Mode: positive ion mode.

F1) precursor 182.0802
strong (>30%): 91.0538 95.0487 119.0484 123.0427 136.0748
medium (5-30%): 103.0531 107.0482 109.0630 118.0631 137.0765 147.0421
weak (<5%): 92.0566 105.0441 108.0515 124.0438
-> [M+H]+, C9H11NO3, c1cc(O)ccc1CC(N)C(=O)O, Tyrosine [level 2]. Class: Carboxylic acids and derivatives. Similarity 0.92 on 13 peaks. Elutes at 20 s.

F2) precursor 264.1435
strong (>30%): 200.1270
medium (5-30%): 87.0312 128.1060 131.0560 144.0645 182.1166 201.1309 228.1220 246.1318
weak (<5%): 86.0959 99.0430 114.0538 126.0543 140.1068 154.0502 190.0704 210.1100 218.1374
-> Ion C11H22NO6+, likely [M+H]+ of C11H21NO6; structure open. Class: Carboxylic acids and derivatives. Elutes at 23 s.
Ranked candidates for C11H21NO6 [M+H]+: CC(C)CC(NCC(=O)C(O)C(O)CO)C(=O)O (19%); CC(C)CC(NCC1(O)OCC(O)C1O)C(=O)O (in silico) (16%); other (65%)

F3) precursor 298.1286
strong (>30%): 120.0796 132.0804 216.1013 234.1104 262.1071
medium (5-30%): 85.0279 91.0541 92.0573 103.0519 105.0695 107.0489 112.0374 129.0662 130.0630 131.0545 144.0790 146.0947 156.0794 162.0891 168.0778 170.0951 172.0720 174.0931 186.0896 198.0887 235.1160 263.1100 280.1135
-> Main product ions: 262.1071 C14H16NO4+, 234.1104 C13H16NO3+, 216.1013 C13H14NO2+, 144.0790 C10H10N+, 132.0804 C9H10N+, 120.0796 C8H10N+. Ion C14H20NO6+, likely [M+H]+ of C14H19NO6; structure open. Class: Carboxylic acids and derivatives. Elutes at 32 s.
Ranked candidates for C14H19NO6 [M+H]+: O=C(O)C(Cc1ccccc1)NCC1(O)OCC(O)C1O (28%); O=CC(NC(Cc1ccccc1)C(=O)O)C(O)C(O)CO (in silico) (5%); O=C(O)C(Cc1ccccc1)N=CC(O)C(O)C(O)CO (in silico) (3%); other (64%)

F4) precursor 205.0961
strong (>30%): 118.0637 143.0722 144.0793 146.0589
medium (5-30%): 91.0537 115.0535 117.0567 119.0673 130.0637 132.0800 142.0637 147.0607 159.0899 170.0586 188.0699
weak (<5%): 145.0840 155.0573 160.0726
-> Peaks explained: 146.0589 C9H8NO+, 118.0637 C8H8N+. Tryptophan, C11H12N2O2, [M+H]+, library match (level 2). SMILES NC(Cc1c[nH]c2ccccc12)C(=O)O. Compound class: Organoheterocyclic compounds / Indoles and derivatives. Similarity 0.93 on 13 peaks. Elutes at 54 s.

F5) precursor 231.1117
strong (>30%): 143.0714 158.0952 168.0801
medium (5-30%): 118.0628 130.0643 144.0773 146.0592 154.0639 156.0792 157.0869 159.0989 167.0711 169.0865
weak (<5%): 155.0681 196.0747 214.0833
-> Fragment formulas: 168.0801 C12H10N+, 158.0952 C11H12N+, 156.0792 C11H10N+, 154.0639 C11H8N+, 146.0592 C9H8NO+, 130.0643 C9H8N+. [M+H]+ of Tetrahydroharman-3-carboxylic acid (C13H14N2O2); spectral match. c12ccccc1c1c([nH]2)C(C)NC(C(=O)O)C1. Belongs to Alkaloids and derivatives > Harmala alkaloids. Elutes at 143 s.

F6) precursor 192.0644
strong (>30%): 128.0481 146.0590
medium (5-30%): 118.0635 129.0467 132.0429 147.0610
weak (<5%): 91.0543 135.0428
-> Neutral losses: CH2O2 (formic acid (or H2O + CO)) to 146.0590. [M+H]+, C10H9NO3, O=C(O)CC1C(=O)Nc2ccccc21, (2-oxo-2,3-dihydro-1H-indol-3-yl)acetic acid [level 2] Ambiguous: 2-oxo-1,2,3,4-tetrahydroquinoline-4-carboxylic acid (O=C1CC(C(=O)O)c2ccccc2N1) fits too. (Indoles and derivatives). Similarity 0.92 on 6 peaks. Elutes at 154 s.

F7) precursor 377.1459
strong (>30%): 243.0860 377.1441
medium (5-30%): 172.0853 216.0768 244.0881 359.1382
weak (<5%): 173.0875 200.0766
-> [M+H]+ of Riboflavin (C17H20N4O6); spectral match. Cc1cc2nc3c(=O)[nH]c(=O)nc-3n(CC(O)C(O)C(O)CO)c2cc1C. Belongs to Pteridines and derivatives. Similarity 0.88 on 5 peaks. Elutes at 167 s.

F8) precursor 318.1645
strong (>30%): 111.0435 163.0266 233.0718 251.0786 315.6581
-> No confident match or formula. Elutes at 203 s.

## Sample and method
Sample origin: Homo sapiens
MS platform: impact
Study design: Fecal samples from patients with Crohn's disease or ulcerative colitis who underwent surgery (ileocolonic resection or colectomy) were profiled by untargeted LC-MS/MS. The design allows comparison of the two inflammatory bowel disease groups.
Sample: treatment: surgery (ileocolonic resection or colectomy); clinical group: ulcerative colitis; material: feces
Title: SEED Grants - IBD Fecal
Keywords: GNPS, IBD, Fecal, Metabolomics
Accession: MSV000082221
